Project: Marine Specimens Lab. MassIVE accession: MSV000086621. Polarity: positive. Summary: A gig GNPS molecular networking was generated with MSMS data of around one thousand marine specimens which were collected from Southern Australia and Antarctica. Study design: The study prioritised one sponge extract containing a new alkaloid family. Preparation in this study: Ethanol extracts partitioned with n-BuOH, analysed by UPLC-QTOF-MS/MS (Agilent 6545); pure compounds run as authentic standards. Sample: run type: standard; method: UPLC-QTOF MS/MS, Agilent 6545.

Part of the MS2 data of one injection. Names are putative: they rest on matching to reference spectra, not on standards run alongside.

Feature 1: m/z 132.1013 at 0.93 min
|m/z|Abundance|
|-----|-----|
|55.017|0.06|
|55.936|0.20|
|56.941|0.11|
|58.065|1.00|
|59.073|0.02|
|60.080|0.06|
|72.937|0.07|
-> Composition C6H14NO2+; not identified further. Confidence 1.00.
Fragment ions: 55.017 = C3H3O+ loss of C3H11NO | 58.065 = C3H8N+ loss of C3H6O2 | 60.080 = C3H10N+ loss of C3H4O2
Candidates, with the chance of each: Alanine betaine, CC(C(=O)[O-])[N+](C)(C)C as [M+H]+ 20% | (2-methoxy-2-oxoethyl)-trimethylazanium, COC(=O)C[N+](C)(C)C as [M]+ 6% | Beta-alanine betaine, C[N+](C)(C)CCC(=O)[O-] as [M+H]+ 5% | (3-hydroxy-2-oxopropyl)-trimethylazanium, C[N+](C)(C)CC(=O)CO as [M]+ 3% | something else 66%

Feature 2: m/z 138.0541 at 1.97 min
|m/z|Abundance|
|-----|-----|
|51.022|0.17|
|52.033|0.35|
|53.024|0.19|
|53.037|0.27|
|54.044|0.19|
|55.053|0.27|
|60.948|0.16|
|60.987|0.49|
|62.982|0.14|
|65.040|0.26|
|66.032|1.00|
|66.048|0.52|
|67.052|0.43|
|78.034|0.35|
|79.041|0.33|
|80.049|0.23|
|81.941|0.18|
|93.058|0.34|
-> Composition C7H8NO2+; not identified further. Likely class: Pyridines and derivatives. Confidence 1.00.
Fragment ions: 51.022 = C4H3+ loss of C3H5NO2 | 53.037 = C4H5+ loss of C3H3NO2 | 55.053 = C4H7+ loss of C3HNO2 | 65.040 = C5H5+ loss of C2H3NO2 | 66.032 = C4H4N+ loss of C3H4O2 | 78.034 = C5H4N+ loss of C2H4O2 | 80.049 = C5H6N+ loss of C2H2O2

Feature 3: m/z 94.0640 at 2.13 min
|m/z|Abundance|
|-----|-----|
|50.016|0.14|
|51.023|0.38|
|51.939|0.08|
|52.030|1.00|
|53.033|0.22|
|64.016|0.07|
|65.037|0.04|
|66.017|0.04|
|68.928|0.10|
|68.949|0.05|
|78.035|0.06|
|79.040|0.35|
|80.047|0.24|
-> Composition C6H8N+; not identified further. Possibly formed in the source. Confidence 1.00.
Fragment ions: 51.023 = C4H3+ loss of C2H5N | 78.035 = C5H4N+ loss of CH4

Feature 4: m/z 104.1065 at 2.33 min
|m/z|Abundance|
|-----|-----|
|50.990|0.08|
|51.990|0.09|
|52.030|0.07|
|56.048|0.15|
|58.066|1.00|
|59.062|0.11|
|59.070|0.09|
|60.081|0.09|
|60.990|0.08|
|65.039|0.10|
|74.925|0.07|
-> Composition C5H14NO+; not identified further. Likely class: Organonitrogen compounds. Confidence 1.00.
Fragment ions: 56.048 = C3H6N+ loss of C2H8O | 58.066 = C3H8N+ loss of C2H6O | 60.081 = C3H10N+ loss of C2H4O

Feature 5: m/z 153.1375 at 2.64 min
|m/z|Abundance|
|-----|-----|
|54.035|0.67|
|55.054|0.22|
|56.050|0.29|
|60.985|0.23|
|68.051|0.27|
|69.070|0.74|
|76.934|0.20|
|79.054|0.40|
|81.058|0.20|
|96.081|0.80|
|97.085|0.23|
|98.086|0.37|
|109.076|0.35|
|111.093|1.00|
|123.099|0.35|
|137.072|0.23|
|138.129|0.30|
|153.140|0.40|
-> Composition C9H17N2+; not identified further. Confidence 0.99.
Fragment ions: 54.035 = C3H4N+ loss of C6H13N | 55.054 = C4H7+ loss of C5H10N2 | 56.050 = C3H6N+ loss of C6H11N | 69.070 = C5H9+ loss of C4H8N2 | 79.054 = C6H7+ loss of C3H10N2 | 96.081 = C6H10N+ loss of C3H7N | 109.076 = C6H9N2+ loss of C3H8 | 111.093 = C6H11N2+ loss of C3H6 | 153.140 = C9H17N2+ (precursor)

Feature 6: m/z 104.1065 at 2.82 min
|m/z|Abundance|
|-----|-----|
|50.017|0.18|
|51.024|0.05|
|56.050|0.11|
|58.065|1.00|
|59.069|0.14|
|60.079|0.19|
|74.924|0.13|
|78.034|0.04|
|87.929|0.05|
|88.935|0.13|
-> Composition C5H14NO+; not identified further. Confidence 1.00.
Fragment ions: 56.050 = C3H6N+ loss of C2H8O | 58.065 = C3H8N+ loss of C2H6O | 60.079 = C3H10N+ loss of C2H4O

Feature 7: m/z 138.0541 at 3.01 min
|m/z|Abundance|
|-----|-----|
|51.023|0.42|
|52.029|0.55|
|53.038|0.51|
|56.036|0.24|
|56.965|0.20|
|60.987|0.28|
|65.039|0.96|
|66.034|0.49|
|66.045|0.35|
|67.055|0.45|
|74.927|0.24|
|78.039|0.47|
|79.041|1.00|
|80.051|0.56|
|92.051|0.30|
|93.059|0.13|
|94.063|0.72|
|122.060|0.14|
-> Composition C7H8NO2+; not identified further. Confidence 1.00.
Fragment ions: 51.023 = C4H3+ loss of C3H5NO2 | 53.038 = C4H5+ loss of C3H3NO2 | 65.039 = C5H5+ loss of C2H3NO2 | 66.034 = C4H4N+ loss of C3H4O2 | 67.055 = C5H7+ loss of C2HNO2 | 92.051 = C6H6N+ loss of CH2O2

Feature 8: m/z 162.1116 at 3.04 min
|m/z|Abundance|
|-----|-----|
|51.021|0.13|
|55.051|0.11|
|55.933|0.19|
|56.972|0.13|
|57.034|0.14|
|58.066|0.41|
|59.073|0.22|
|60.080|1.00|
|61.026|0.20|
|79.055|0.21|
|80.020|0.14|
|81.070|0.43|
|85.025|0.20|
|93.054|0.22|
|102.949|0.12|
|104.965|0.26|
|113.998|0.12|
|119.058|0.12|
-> Composition C7H16NO3+; not identified further. Confidence 0.99.
Fragment ions: 57.034 = C3H5O+ | 58.066 = C3H8N+ | 60.080 = C3H10N+ | 79.055 = C6H7+ loss of CH9NO3 | 81.070 = C6H9+ loss of CH7NO3 | 93.054 = C3H9O3+ loss of C4H7N

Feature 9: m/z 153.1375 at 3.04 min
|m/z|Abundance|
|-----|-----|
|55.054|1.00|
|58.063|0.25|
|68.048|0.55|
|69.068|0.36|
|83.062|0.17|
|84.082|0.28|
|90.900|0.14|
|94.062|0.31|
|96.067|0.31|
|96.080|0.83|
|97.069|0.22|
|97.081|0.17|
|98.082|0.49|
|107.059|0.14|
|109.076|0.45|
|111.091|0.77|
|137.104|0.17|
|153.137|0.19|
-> Composition C9H17N2+; not identified further. Confidence 0.99.
Fragment ions: 55.054 = C4H7+ loss of C5H10N2 | 68.048 = C4H6N+ loss of C5H11N | 69.068 = C5H9+ loss of C4H8N2 | 84.082 = C5H10N+ loss of C4H7N | 96.080 = C6H10N+ loss of C3H7N | 109.076 = C6H9N2+ loss of C3H8 | 111.091 = C6H11N2+ loss of C3H6 | 153.137 = C9H17N2+ (precursor)

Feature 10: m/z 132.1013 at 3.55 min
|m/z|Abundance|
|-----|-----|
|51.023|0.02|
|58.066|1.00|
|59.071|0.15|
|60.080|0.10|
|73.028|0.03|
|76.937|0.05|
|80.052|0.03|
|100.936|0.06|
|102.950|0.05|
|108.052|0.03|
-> Composition C6H14NO2+; not identified further. Confidence 1.00.
Fragment ions: 58.066 = C3H8N+ loss of C3H6O2 | 60.080 = C3H10N+ loss of C3H4O2
Candidates for C6H13NO2 [M+H]+, with the chance of each: Beta-alanine betaine, C[N+](C)(C)CCC(=O)[O-] 47% | something else 53%

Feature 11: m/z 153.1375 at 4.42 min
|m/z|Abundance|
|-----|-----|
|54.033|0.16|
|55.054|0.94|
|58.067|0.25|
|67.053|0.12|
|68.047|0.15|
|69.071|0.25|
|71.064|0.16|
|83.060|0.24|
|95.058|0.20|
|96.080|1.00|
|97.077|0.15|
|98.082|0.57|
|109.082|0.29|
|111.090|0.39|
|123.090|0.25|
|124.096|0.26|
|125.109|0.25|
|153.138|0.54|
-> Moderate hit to 1,8-Diazabicyclo[5.4.0]undec-7-ene, C1CCC2=NCCCN2CC1; C9H16N2 as [M+H]+. The formula is firmer than the structure.
Fragment ions: 54.033 = C3H4N+ loss of C6H13N | 55.054 = C4H7+ loss of C5H10N2 | 69.071 = C5H9+ loss of C4H8N2 | 83.060 = C4H7N2+ loss of C5H10 | 96.080 = C6H10N+ loss of C3H7N | 97.077 = C5H9N2+ loss of C4H8 | 111.090 = C6H11N2+ loss of C3H6 | 123.090 = C7H11N2+ loss of C2H6 | 153.138 = C9H17N2+ (precursor)
